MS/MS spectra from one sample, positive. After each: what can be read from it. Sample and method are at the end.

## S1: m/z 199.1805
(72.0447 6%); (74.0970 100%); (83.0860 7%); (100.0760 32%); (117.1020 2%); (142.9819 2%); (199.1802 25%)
C11H23N2O+; most likely C11H22N2O as [M+H]+. No structure assigned. Class: Organic carbonic acids and derivatives. Eluted at 0.6 min.
Annotated peaks: 72.0447 = C3H6NO+ | 74.0970 = C4H12N+ | 83.0860 = C6H11+ | 100.0760 = C5H10NO+ | 199.1802 = C11H23N2O+ precursor
Chance of each structure for C11H22N2O [M+H]+: 3-cyclohexyl-1,1-diethylurea, CCN(CC)C(=O)NC1CCCCC1 (20%) | something else (80%)

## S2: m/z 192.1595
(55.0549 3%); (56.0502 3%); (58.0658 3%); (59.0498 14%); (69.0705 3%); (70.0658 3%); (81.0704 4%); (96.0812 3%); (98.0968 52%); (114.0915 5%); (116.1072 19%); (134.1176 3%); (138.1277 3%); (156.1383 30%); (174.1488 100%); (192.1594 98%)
Level 2: Triisopropanolamine | C9H21NO3 | [M+H]+ | CC(O)CN(CC(C)O)CC(C)O. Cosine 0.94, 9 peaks. Eluted at 0.3 min.
Annotated peaks: 59.0498 = C3H7O+ | 81.0704 = C6H9+ | 96.0812 = C6H10N+ | 98.0968 = C6H12N+ | 114.0915 = C6H12NO+ | 116.1072 = C6H14NO+ | 138.1277 = C9H16N+ | 156.1383 = C9H18NO+ | 174.1488 = C9H20NO2+ | 192.1594 = C9H22NO3+ precursor

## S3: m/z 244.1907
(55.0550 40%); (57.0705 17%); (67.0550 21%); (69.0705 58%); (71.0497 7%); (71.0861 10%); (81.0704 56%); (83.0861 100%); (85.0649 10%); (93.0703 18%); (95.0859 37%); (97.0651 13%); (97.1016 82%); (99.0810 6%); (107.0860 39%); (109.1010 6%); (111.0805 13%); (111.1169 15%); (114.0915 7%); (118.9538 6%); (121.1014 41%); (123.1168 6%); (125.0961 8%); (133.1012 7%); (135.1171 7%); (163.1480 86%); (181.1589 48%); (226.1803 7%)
Ion formula C13H26NO3+; adduct and structure open. Class: Fatty Acyls. Eluted at 6.1 min.
Annotated peaks: 55.0550 = C4H7+ | 57.0705 = C4H9+ | 67.0550 = C5H7+ | 69.0705 = C5H9+ | 71.0497 = C4H7O+ | 71.0861 = C5H11+ | 81.0704 = C6H9+ | 83.0861 = C6H11+ | 85.0649 = C5H9O+ | 93.0703 = C7H9+ | 95.0859 = C7H11+ | 97.0651 = C6H9O+ | 97.1016 = C7H13+ | 99.0810 = C6H11O+ | 107.0860 = C8H11+ | 109.1010 = C8H13+ | 111.0805 = C7H11O+ | 111.1169 = C8H15+ | 114.0915 = C6H12NO+ | 121.1014 = C9H13+ | 123.1168 = C9H15+ | 125.0961 = C8H13O+ | 133.1012 = C10H13+ | 135.1171 = C10H15+ | 163.1480 = C12H19+ | 181.1589 = C12H21O+ | 226.1803 = C13H24NO2+

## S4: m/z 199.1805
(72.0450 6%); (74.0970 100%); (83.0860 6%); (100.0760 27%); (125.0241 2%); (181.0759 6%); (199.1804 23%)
C11H23N2O+; most likely C11H22N2O as [M+H]+. No structure assigned. Class: Organic carbonic acids and derivatives. Eluted at 1.0 min.
Annotated peaks: 72.0450 = C3H6NO+ | 74.0970 = C4H12N+ | 83.0860 = C6H11+ | 100.0760 = C5H10NO+ | 199.1804 = C11H23N2O+ precursor
Chance of each structure for C11H22N2O [M+H]+: 3-cyclohexyl-1,1-diethylurea, CCN(CC)C(=O)NC1CCCCC1 (20%) | something else (80%)

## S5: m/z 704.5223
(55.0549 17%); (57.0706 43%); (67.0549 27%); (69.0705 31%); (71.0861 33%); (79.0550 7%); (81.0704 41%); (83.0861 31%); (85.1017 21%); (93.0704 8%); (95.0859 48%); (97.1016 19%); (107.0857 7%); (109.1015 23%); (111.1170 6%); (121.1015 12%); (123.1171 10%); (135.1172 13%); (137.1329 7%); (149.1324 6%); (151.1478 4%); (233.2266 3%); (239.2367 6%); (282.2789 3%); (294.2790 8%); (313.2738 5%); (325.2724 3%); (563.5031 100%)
Level 3: PE 33:1 | C38H74NO8P | [M+H]+. Eluted at 5.9 min.
Annotated peaks: 55.0549 = C4H7+ | 57.0706 = C4H9+ | 67.0549 = C5H7+ | 69.0705 = C5H9+ | 71.0861 = C5H11+ | 79.0550 = C6H7+ | 81.0704 = C6H9+ | 83.0861 = C6H11+ | 85.1017 = C6H13+ | 93.0704 = C7H9+ | 95.0859 = C7H11+ | 97.1016 = C7H13+ | 107.0857 = C8H11+ | 109.1015 = C8H13+ | 111.1170 = C8H15+ | 121.1015 = C9H13+ | 123.1171 = C9H15+ | 135.1172 = C10H15+ | 137.1329 = C10H17+ | 149.1324 = C11H17+ | 239.2367 = C16H31O+ | 294.2790 = C19H36NO+ | 313.2738 = C19H37O3+

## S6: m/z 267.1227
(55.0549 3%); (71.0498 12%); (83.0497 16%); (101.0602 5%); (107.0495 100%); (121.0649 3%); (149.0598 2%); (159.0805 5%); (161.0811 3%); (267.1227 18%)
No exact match. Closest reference: Phomopsolid B, CC=C(C)C(=O)OC1C=CC(=O)OC1C=CC(O)C(C)O ([M+H-H2O]+ 279.1227), shifted by -12.0000 (-C). (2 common, 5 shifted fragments) Ion formula C14H19O5+. The formula is firmer than the structure. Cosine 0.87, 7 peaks. Eluted at 4.6 min.
Annotated peaks: 55.0549 = C4H7+ | 71.0498 = C4H7O+ | 83.0497 = C5H7O+ | 101.0602 = C5H9O2+ | 107.0495 = C7H7O+ | 121.0649 = C8H9O+ | 149.0598 = C9H9O2+ | 267.1227 = C14H19O5+ precursor

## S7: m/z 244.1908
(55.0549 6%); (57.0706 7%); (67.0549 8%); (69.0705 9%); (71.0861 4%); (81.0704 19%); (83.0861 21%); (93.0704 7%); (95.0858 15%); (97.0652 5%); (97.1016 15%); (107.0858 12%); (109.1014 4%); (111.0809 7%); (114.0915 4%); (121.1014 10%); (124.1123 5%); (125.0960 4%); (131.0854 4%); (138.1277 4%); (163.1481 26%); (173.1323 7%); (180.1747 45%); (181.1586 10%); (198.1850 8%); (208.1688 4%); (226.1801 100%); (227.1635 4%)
C13H26NO3+; most likely C13H25NO3 as [M+H]+. No structure assigned. Class: Fatty Acyls. Eluted at 3.7 min.
Annotated peaks: 55.0549 = C4H7+ | 57.0706 = C4H9+ | 67.0549 = C5H7+ | 69.0705 = C5H9+ | 71.0861 = C5H11+ | 81.0704 = C6H9+ | 83.0861 = C6H11+ | 93.0704 = C7H9+ | 95.0858 = C7H11+ | 97.0652 = C6H9O+ | 97.1016 = C7H13+ | 107.0858 = C8H11+ | 109.1014 = C8H13+ | 111.0809 = C7H11O+ | 121.1014 = C9H13+ | 124.1123 = C8H14N+ | 163.1481 = C12H19+ | 173.1323 = C13H17+ | 180.1747 = C12H22N+ | 181.1586 = C12H21O+ | 198.1850 = C12H24NO+ | 226.1801 = C13H24NO2+
Chance of each structure for C13H25NO3 [M+H]+: 13-amino-13-oxotridecanoic acid, NC(=O)CCCCCCCCCCCC(=O)O (in silico) (21%) | something else (79%)

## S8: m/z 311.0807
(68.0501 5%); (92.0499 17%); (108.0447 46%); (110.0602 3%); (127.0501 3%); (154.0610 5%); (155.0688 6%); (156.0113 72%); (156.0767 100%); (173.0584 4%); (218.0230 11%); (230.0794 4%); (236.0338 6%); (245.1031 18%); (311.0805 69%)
Neutral formula C12H14N4O4S ([M+H]+); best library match Sulfadimethoxine, SMILES COc1cc(NS(=O)(=O)c2ccc(N)cc2)nc(OC)n1. Ambiguous: Sulfadoxine (COc1ncnc(NS(=O)(=O)c2ccc(N)cc2)c1OC) fits too. Belongs to Benzenoids > Benzene and substituted derivatives. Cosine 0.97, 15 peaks. Eluted at 2.9 min.
Annotated peaks: 68.0501 = C4H6N+ | 92.0499 = C6H6N+ | 108.0447 = C6H6NO+ | 110.0602 = C6H8NO+ | 127.0501 = C5H7N2O2+ | 154.0610 = C6H8N3O2+ | 156.0113 = C6H6NO2S+ | 156.0767 = C6H10N3O2+ | 218.0230 = C6H8N3O4S+ | 245.1031 = C12H13N4O2+ | 311.0805 = C12H15N4O4S+ precursor

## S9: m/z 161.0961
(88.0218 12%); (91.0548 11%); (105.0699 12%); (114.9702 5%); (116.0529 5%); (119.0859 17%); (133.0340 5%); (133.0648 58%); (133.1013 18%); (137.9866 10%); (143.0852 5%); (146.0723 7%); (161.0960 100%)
Ion formula C11H13O+; adduct and structure open. Eluted at 4.4 min.
Annotated peaks: 91.0548 = C7H7+ | 105.0699 = C8H9+ | 119.0859 = C9H11+ | 133.0648 = C9H9O+ | 133.1013 = C10H13+ | 143.0852 = C11H11+ | 146.0723 = C10H10O+• | 161.0960 = C11H13O+ precursor

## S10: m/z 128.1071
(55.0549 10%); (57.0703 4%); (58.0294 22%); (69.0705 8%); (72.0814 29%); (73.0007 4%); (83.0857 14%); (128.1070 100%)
Ion formula C7H14NO+; adduct and structure open. Eluted at 0.1 min.
Annotated peaks: 55.0549 = C4H7+ | 57.0703 = C4H9+ | 58.0294 = C2H4NO+ | 69.0705 = C5H9+ | 72.0814 = C4H10N+ | 83.0857 = C6H11+ | 128.1070 = C7H14NO+ precursor

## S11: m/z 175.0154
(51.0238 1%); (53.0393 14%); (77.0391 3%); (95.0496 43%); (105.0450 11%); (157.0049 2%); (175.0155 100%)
Level 2: Phenylphosphoric acid | C6H7O4P | [M+H]+ | O=P(O)(O)Oc1ccccc1. Belongs to Organic phosphoric acids and derivatives. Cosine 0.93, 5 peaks. Eluted at 4.8 min.
Annotated peaks: 53.0393 = C4H5+ | 77.0391 = C6H5+ phenyl | 95.0496 = C6H7O+ | 157.0049 = C6H6O3P+ | 175.0155 = C6H8O4P+ precursor

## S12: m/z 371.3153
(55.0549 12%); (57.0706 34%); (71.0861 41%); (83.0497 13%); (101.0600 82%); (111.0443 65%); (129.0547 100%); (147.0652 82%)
Neutral formula C22H42O4 ([M+H]+); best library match Di(2-ethylhexyl) adipate, SMILES CCCCC(CC)COC(=O)CCCCC(=O)OCC(CC)CCCC. (Fatty Acyls). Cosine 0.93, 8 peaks. Eluted at 6.3 min.
Annotated peaks: 55.0549 = C4H7+ | 57.0706 = C4H9+ | 71.0861 = C5H11+ | 83.0497 = C5H7O+ | 101.0600 = C5H9O2+ | 111.0443 = C6H7O2+ | 129.0547 = C6H9O3+ | 147.0652 = C6H11O4+

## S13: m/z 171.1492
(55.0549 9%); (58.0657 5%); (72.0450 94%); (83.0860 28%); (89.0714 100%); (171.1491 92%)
C9H19N2O+; most likely C9H18N2O as [M+H]+. No structure assigned. Eluted at 1.4 min.
Annotated peaks: 55.0549 = C4H7+ | 58.0657 = C3H8N+ | 72.0450 = C3H6NO+ | 83.0860 = C6H11+ | 89.0714 = C3H9N2O+ | 171.1491 = C9H19N2O+ precursor
Chance of each structure for C9H18N2O [M+H]+: 3-Cyclohexyl-1,1-dimethylurea, CN(C)C(=O)NC1CCCCC1 (28%) | something else (72%)

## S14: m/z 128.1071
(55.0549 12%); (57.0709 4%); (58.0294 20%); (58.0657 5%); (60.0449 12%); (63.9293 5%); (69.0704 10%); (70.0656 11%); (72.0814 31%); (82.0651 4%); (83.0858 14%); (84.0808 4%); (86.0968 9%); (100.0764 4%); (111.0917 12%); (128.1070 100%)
Ion formula C7H14NO+; adduct and structure open. Eluted at 0.8 min.
Annotated peaks: 55.0549 = C4H7+ | 57.0709 = C4H9+ | 58.0294 = C2H4NO+ | 58.0657 = C3H8N+ | 60.0449 = C2H6NO+ | 69.0704 = C5H9+ | 70.0656 = C4H8N+ | 72.0814 = C4H10N+ | 82.0651 = C5H8N+ | 83.0858 = C6H11+ | 84.0808 = C5H10N+ | 86.0968 = C5H12N+ | 100.0764 = C5H10NO+ | 128.1070 = C7H14NO+ precursor

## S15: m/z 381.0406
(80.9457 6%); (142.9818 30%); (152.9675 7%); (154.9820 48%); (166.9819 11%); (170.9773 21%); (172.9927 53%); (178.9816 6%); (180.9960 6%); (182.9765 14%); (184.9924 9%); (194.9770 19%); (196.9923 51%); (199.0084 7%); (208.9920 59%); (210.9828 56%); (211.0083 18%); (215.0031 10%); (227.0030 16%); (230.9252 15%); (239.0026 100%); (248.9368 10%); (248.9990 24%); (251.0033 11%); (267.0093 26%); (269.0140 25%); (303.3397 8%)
Not annotated. Eluted at 0.4 min.

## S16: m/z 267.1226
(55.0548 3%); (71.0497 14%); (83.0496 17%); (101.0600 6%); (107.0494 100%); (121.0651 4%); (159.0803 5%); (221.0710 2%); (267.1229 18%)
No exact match. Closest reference: Phomopsolid B, CC=C(C)C(=O)OC1C=CC(=O)OC1C=CC(O)C(C)O ([M+H-H2O]+ 279.1227), shifted by -12.0000 (-C). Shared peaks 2, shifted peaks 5. Ion formula C14H19O5+. The link is tentative. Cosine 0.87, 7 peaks. Eluted at 3.6 min.
Annotated peaks: 55.0548 = C4H7+ | 71.0497 = C4H7O+ | 83.0496 = C5H7O+ | 101.0600 = C5H9O2+ | 107.0494 = C7H7O+ | 121.0651 = C8H9O+ | 267.1229 = C14H19O5+ precursor

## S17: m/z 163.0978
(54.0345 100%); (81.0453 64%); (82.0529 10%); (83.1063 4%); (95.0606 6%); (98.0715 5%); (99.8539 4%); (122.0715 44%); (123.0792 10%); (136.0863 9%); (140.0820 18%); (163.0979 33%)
Ion formula C8H11N4+; adduct and structure open. Eluted at 6.4 min.
Annotated peaks: 54.0345 = C3H4N+ | 81.0453 = C4H5N2+ | 95.0606 = C5H7N2+ | 98.0715 = C4H8N3+ | 122.0715 = C6H8N3+ | 136.0863 = C7H10N3+ | 163.0979 = C8H11N4+ precursor

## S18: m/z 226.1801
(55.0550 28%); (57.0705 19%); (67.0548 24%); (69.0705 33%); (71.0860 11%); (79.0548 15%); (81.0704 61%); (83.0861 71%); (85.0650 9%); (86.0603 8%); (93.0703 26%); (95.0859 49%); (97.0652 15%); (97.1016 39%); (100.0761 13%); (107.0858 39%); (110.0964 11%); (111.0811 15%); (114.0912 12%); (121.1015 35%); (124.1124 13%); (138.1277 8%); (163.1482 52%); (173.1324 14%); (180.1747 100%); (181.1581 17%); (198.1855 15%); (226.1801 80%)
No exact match. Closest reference: FA 13:1;O2 ([M+H-H2O]+ 227.1642), shifted by -0.9840 (+HN -O). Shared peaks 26, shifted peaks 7. That gives C13H24NO2+. Likely change: O replaced by NH (such as acid to amide). The scaffold is a hypothesis. Eluted at 3.6 min.
Annotated peaks: 55.0550 = C4H7+ | 57.0705 = C4H9+ | 67.0548 = C5H7+ | 69.0705 = C5H9+ | 71.0860 = C5H11+ | 79.0548 = C6H7+ | 81.0704 = C6H9+ | 83.0861 = C6H11+ | 85.0650 = C5H9O+ | 93.0703 = C7H9+ | 95.0859 = C7H11+ | 97.0652 = C6H9O+ | 97.1016 = C7H13+ | 100.0761 = C5H10NO+ | 107.0858 = C8H11+ | 110.0964 = C7H12N+ | 111.0811 = C7H11O+ | 114.0912 = C6H12NO+ | 121.1015 = C9H13+ | 124.1124 = C8H14N+ | 138.1277 = C9H16N+ | 163.1482 = C12H19+ | 180.1747 = C12H22N+ | 226.1801 = C13H24NO2+ precursor

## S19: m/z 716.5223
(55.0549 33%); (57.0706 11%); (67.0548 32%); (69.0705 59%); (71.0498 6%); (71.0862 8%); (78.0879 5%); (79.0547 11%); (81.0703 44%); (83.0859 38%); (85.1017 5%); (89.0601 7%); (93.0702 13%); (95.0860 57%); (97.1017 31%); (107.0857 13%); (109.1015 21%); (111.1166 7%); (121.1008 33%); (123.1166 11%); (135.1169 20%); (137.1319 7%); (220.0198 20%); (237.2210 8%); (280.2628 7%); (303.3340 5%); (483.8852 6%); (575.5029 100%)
phosphatidylethanolamine; PE 34:2; C39H74NO8P; [M+H]+. Eluted at 5.9 min.
Annotated peaks: 55.0549 = C4H7+ | 57.0706 = C4H9+ | 67.0548 = C5H7+ | 69.0705 = C5H9+ | 71.0498 = C4H7O+ | 71.0862 = C5H11+ | 79.0547 = C6H7+ | 81.0703 = C6H9+ | 83.0859 = C6H11+ | 85.1017 = C6H13+ | 93.0702 = C7H9+ | 95.0860 = C7H11+ | 97.1017 = C7H13+ | 107.0857 = C8H11+ | 109.1015 = C8H13+ | 111.1166 = C8H15+ | 121.1008 = C9H13+ | 123.1166 = C9H15+ | 135.1169 = C10H15+ | 137.1319 = C10H17+ | 237.2210 = C16H29O+

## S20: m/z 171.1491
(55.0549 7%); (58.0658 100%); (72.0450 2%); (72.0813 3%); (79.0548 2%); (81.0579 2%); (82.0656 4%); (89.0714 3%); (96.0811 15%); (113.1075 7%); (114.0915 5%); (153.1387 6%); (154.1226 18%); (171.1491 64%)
C9H19N2O+; most likely C9H18N2O as [M+H]+. No structure assigned. Eluted at 0.3 min.
Annotated peaks: 55.0549 = C4H7+ | 58.0658 = C3H8N+ | 96.0811 = C6H10N+ | 113.1075 = C6H13N2+ | 114.0915 = C6H12NO+ | 153.1387 = C9H17N2+ | 154.1226 = C9H16NO+ | 171.1491 = C9H19N2O+ precursor
Chance of each structure for C9H18N2O [M+H]+: CC1(C)CC(=NO)CC(C)(C)N1 (38%) | something else (62%)

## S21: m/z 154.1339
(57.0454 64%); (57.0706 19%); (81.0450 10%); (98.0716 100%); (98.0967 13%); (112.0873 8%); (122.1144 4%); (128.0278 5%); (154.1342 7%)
C8H16N3+; most likely C8H15N3 as [M+H]+. No structure assigned. Eluted at 6.5 min.
Annotated peaks: 57.0454 = C2H5N2+ | 57.0706 = C4H9+ | 81.0450 = C4H5N2+ | 98.0716 = C4H8N3+ | 98.0967 = C6H12N+ | 112.0873 = C5H10N3+ | 154.1342 = C8H16N3+ precursor

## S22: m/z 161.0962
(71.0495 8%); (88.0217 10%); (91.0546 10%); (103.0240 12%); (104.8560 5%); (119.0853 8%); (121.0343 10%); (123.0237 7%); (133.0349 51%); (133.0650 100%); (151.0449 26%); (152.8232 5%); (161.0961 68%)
Ion formula C11H13O+; adduct and structure open. Eluted at 0.4 min.
Annotated peaks: 71.0495 = C4H7O+ | 91.0546 = C7H7+ | 119.0853 = C9H11+ | 133.0650 = C9H9O+ | 161.0961 = C11H13O+ precursor
Chance of each structure: Ethyl 3-phenylpropionate, CCOC(=O)CCc1ccccc1 as [M+H-H2O]+ (32%) | 3-(4-ethylphenyl)propanoic Acid, CCc1ccc(CCC(=O)O)cc1 as [M+H-H2O]+ (4%) | 1-(4-ethylphenyl)prop-2-en-1-one, C=CC(=O)c1ccc(CC)cc1 as [M+H]+ (4%) | something else (60%)

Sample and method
Species: Escherichia coli
MS platform: Q Exactive HF
Run details: material: cell extract; genotype: wild type; treatment: incubated with E. coli CutA; extract: ethyl acetate, resuspended in 50% methanol; strain: BW25113
Data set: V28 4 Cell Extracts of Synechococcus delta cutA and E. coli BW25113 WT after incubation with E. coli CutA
Keywords: Pulldown, CutA
